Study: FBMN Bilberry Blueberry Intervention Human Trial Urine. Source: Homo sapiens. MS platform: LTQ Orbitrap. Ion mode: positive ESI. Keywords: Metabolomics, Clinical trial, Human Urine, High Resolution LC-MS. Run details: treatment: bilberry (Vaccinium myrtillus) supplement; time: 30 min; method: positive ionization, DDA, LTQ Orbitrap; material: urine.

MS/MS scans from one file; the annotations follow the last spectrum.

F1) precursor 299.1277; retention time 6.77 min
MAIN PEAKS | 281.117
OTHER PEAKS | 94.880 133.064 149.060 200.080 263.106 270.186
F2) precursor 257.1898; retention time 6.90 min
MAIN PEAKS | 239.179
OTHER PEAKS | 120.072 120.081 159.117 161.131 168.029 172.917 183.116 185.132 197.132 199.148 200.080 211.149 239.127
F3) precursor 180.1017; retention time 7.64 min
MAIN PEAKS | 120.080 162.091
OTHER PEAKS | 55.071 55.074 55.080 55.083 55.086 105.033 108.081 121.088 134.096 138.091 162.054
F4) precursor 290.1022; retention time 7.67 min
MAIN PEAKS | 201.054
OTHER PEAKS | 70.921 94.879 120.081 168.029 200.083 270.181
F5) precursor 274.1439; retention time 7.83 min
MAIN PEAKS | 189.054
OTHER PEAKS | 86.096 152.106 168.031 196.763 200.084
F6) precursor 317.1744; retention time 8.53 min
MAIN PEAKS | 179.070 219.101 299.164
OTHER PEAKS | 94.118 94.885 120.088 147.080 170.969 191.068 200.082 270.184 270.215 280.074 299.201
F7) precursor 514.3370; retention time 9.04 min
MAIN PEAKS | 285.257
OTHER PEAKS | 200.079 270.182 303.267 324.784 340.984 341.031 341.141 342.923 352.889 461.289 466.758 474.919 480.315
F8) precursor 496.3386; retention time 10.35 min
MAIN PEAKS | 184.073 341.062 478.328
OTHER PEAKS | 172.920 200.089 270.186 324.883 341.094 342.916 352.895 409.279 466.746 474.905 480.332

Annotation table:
F1 (299.1277): The ion is C18H19O4+.
Fragment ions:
281.117 = C18H17O3+
263.106 = C18H15O2+
149.060 = C9H9O2+
133.064 = C9H9O+
F2 (257.1898): The ion is C18H25O+.
Possible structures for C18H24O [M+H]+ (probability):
CC12CC=C3C4=C(CCCC4)CCC3C1CCC2=O, p=21%
CC12CCC3C(C=C4C=CCCC43C)C1CCC2=O, p=5%
Cc1ccc2c(c1)C1(C)CCCC(C)(C=O)C1CC2, p=3%
other, p=71%
Fragment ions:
239.179 = C18H23+
199.148 = C15H19+
197.132 = C15H17+
185.132 = C14H17+
183.116 = C14H15+
161.131 = C12H17+
159.117 = C12H15+
F3 (180.1017): Ion C10H14NO2+, likely [M+H]+ of C10H13NO2; structure open. Class: Pyridines and derivatives.
Fragment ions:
162.091 = C10H12NO+
138.091 = C8H12NO+
134.096 = C9H12N+
121.088 = C8H11N+•
120.080 = C8H10N+
108.081 = C7H10N+
105.033 = C7H5O+
F4 (290.1022): Best ion formula, uncertain: C15H16NO5+.
Fragment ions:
201.054 = C12H9O3+
168.029 = C7H6NO4+
120.081 = C8H10N+
F5 (274.1439): Ion C16H20NO3+, likely [M+H]+ of C16H19NO3; structure open.
Possible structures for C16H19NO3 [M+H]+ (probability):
O=C(C=CC=Cc1ccc(O)c(O)c1)N1CCCCC1, p=49%
CC1CCCN1C(=O)C=CC=Cc1ccc(O)c(O)c1, p=3%
other, p=48%
Fragment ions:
200.084 = C13H12O2+•
189.054 = C11H9O3+
152.106 = C9H14NO+
86.096 = C5H12N+
F6 (317.1744): The ion is C19H25O4+.
Fragment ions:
299.164 = C19H23O3+
219.101 = C13H15O3+
200.082 = C13H12O2+•
179.070 = C10H11O3+
147.080 = C10H11O+
F7 (514.3370): Ion C27H48NO8+, likely [M+NH4]+ of C27H44O8; structure open.
Possible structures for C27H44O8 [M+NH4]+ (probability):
Pregnanediol glucuronide, CC(O)C1CCC2C3CCC4CC(OC5OC(C(=O)O)C(O)C(O)C5O)CCC4(C)C3CCC12C, p=38%
CC1CC2CC(OC3OC(C(=O)O)C(O)C(O)C3O)CCC2(C)C2CCC3(C)C(CCC3(C)O)C12, p=14%
other, p=48%
Fragment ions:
461.289 = C27H41O6+
285.257 = C21H33+
F8 (496.3386): The ion is C24H51NO7P+. Class: Glycerophospholipids.
Fragment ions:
478.328 = C24H49NO6P+
184.073 = C5H15NO4P+
